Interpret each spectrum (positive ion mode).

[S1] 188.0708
67.0551 / 79 C5H7+ loss of C6H3NO2; 81.0705 / 119; 95.0862 / 84; 109.1017 / 181; 111.0810 / 103; 118.0655 / 999 C8H8N+ loss of C3H2O2; 125.0962 / 78; 147.9313 / 73;
160.0751 / 81; 188.0709 / 105 C11H10NO2+ precursor
ID: Composition C11H10NO2+; not identified further. Confidence 0.93. Retention 793 s.

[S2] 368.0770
158.0606 / 78 C10H8NO+; 250.0871 / 422 C16H12NO2+ loss of C3H2O5; 250.1122 / 80; 251.1152 / 192; 252.1023 / 999 C16H14NO2+ loss of C3O5; 278.0816 / 832 C17H12NO3+ loss of C2H2O4; 296.0923 / 141 C17H14NO4+ loss of C2O3; 324.0871 / 348 C18H14NO5+ loss of CO2;
332.2241 / 76; 350.2327 / 104
ID: Composition C19H14NO7+; not identified further. Confidence 0.99. Retention 797 s.

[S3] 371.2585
73.0489 / 76; 91.0595 / 92; 197.1328 / 91 C15H17+ loss of C9H18O3; 211.1485 / 73 C16H19+ loss of C8H16O3; 227.1434 / 85 C16H19O+ loss of C8H16O2; 285.0102 / 116; 317.2275 / 174 C24H29+ loss of 3 H2O; 335.2375 / 605 C24H31O+ loss of 2 H2O;
353.2479 / 999 C24H33O2+ loss of H2O; 371.2587 / 437 C24H35O3+ precursor
ID: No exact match. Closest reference: 12-Ketolithocholic acid, CC(CCC(=O)O)C1CCC2C3CCC4CC(O)CCC4(C)C3CC(=O)C12C ([M+H-H2O]+ 373.2737), shifted by -2.0157 (-H2). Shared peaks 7, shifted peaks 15. That gives C24H35O3+. The scaffold is a hypothesis. Retention 799 s.

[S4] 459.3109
149.0964 / 999 C10H13O+; 161.1327 / 185 C12H17+; 173.1329 / 165 C13H17+; 185.1328 / 196 C14H17+; 187.1485 / 182 C14H19+; 199.1486 / 141 C15H19+; 233.1539 / 189 C15H21O2+; 395.2955 / 149 C27H39O2+ loss of CH2O2 + H2O;
413.3062 / 133 C27H41O3+ loss of CH2O2; 441.3012 / 167 C28H41O4+ loss of H2O
ID: Composition C28H43O5+; not identified further. Confidence 1.00. Retention 801 s.

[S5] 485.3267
95.0861 / 858 C7H11+; 107.0860 / 712 C8H11+; 119.0859 / 880 C9H11+; 121.1015 / 699 C9H13+; 145.1014 / 891 C11H13+; 159.1170 / 774 C12H15+; 173.1327 / 999 C13H17+; 175.1485 / 805 C13H19+;
187.1486 / 706 C14H19+; 201.1641 / 689 C15H21+
ID: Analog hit: Alisol F 24-acetate | CC(=O)OC(C1CC(C)C2=C3CC(O)C4C5(C)CCC(=O)C(C)(C)C5CCC4(C)C3(C)CC2O1)C(C)(C)O | [M+H-H2O]+ | delta -28.0313 | -C2H4. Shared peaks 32, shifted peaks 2. Ion formula C30H45O5+. Treat the relationship as a lead only. Retention 802 s.

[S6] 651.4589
86.0971 / 801 C5H12N+; 132.1022 / 999 C6H14NO2+; 133.1013 / 88 C10H13+; 135.1171 / 140 C10H15+; 149.1328 / 118 C11H17+; 177.1277 / 222 C12H17O+; 262.2171 / 174 C17H28NO+; 280.2276 / 94 C17H30NO2+;
308.2226 / 169 C18H30NO3+; 326.2332 / 124 C18H32NO4+
ID: Composition C36H63N2O8+; not identified further. Class: Carboxylic acids and derivatives. Confidence 0.98. Retention 802 s.
Possible structures for C18H31NO4 [2M+H]+ (probability): 0.30 N-[[3-Hydroxy-2-(2-pentenyl)cyclopentyl]acetyl]isoleucine, CCC=CCC1C(O)CCC1CC(=O)NC(C(=O)O)C(C)CC | 0.70 not listed

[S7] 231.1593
69.0707 / 215 C5H9+ loss of C7H14O4; 81.0706 / 255 C6H9+ loss of C6H14O4; 83.0862 / 318 C6H11+ loss of C6H12O4; 93.0705 / 215 C7H9+ loss of C5H14O4; 97.0654 / 193 C6H9O+ loss of C6H14O3; 107.0860 / 171 C8H11+ loss of C4H12O4; 111.0809 / 176 C7H11O+ loss of C5H12O3; 149.1327 / 999 C11H17+ loss of CH6O4;
167.1433 / 420 C11H19O+ loss of CH2O2 + H2O; 231.1591 / 261 C12H23O4+ precursor
ID: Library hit: Dodecanedioic acid; C12H22O4; [M+H]+; O=C(O)CCCCCCCCCCC(=O)O. Shorthand FA 12:1;O2. Branching and double-bond position are not determined by this spectrum. (Fatty Acyls). Retention 803 s.

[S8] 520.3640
95.0862 / 694 C7H11+; 173.1328 / 779 C13H17+; 175.1486 / 999 C13H19+; 187.1484 / 782 C14H19+; 201.1642 / 704 C15H21+; 221.1539 / 897 C14H21O2+; 229.1591 / 848 C16H21O+; 421.3122 / 866 C29H41O2+ loss of CH9NO4;
449.3064 / 751 C30H41O3+ loss of H9NO3; 467.3181 / 859 C30H43O4+ loss of 2 H2O + NH3
ID: Composition C30H50NO6+; not identified further. Confidence 1.00. Retention 803 s.

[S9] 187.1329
71.0500 / 69; 81.0706 / 90 C6H9+ loss of C4H10O3; 95.0862 / 74 C7H11+ loss of C3H8O3; 99.0810 / 96 C6H11O+ loss of C4H8O2; 109.1016 / 133 C8H13+ loss of C2H6O3; 113.0602 / 79; 123.1172 / 115 C9H15+ loss of CH2O2 + H2O; 141.1276 / 999 C9H17O+ loss of CH2O2;
151.1121 / 93 C10H15O+ loss of 2 H2O; 169.1227 / 258 C10H17O2+ loss of H2O
ID: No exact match. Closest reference: Sebacic acid, O=C(O)CCCCCCCCC(=O)O ([M+H-H2O]+ 185.1172), shifted by +2.0157 (+H2). (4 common, 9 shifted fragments) Ion formula C10H19O3+. Treat the relationship as a lead only. Retention 805 s.

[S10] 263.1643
83.0499 / 389 C5H7O+ loss of C11H16O2; 107.0861 / 342 C8H11+ loss of C8H12O3; 119.0860 / 318 C9H11+ loss of C7H12O3; 121.1016 / 320 C9H13+ loss of C7H10O3; 133.1016 / 701 C10H13+ loss of C6H10O3; 137.0964 / 999 C9H13O+ loss of C7H10O2; 149.0964 / 279 C10H13O+ loss of C6H10O2; 161.0965 / 475 C11H13O+ loss of C5H10O2;
203.1435 / 465 C14H19O+ loss of C2H4O2; 263.1636 / 719 C16H23O3+ precursor
ID: Level 3: related to the [M+H-H2O]+ ion of Walleminone, C=C1CC(O)C(O)C(C)C(=O)CC2C1CC2(C)C, with +CO (+27.9949 Da). (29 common, 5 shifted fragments) That gives C16H23O3+. Treat the relationship as a lead only. Retention 823 s.

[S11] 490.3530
86.0971 / 458; 97.0654 / 947 C6H9O+; 159.1171 / 524 C12H15+; 161.1328 / 620 C12H17+; 173.1328 / 489 C13H17+; 175.1486 / 392 C13H19+; 199.1487 / 411 C15H19+; 397.2741 / 916 C26H37O3+ loss of C3H11NO2;
437.3062 / 565 C29H41O3+ loss of 2 H2O + NH3; 455.3167 / 999 C29H43O4+ loss of H2O + NH3
ID: Composition C29H48NO5+; not identified further. Confidence 1.00. Retention 825 s.

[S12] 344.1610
89.0604 / 248; 95.0861 / 230 C7H11+; 109.1017 / 166 C8H13+; 123.0806 / 173 C8H11O+; 179.0820 / 827 C9H11N2O2+ loss of C9H11NO2; 197.0926 / 431 C9H13N2O3+ loss of C9H9NO; 230.0929 / 529 C12H12N3O2+ loss of C6H10O2; 231.0768 / 166 C12H11N2O3+ loss of C6H11NO;
298.1555 / 999 C17H20N3O2+ loss of CH2O2; 344.1605 / 481 C18H22N3O4+ precursor
ID: C18H22N3O4+; most likely C18H21N3O4 as [M+H]+. No structure assigned. Class: Carboxylic acids and derivatives. Confidence 0.97. Retention 833 s.

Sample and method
Organism: Mus musculus
Mass spectrometer: Q-Exactive
Study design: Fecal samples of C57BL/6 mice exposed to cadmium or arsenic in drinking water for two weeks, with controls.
Run details: material: feces; medium: drinking water; time: 2 weeks exposure; strain: C57BL/6; method: nanoLC Q-Exactive positive DDA
Project: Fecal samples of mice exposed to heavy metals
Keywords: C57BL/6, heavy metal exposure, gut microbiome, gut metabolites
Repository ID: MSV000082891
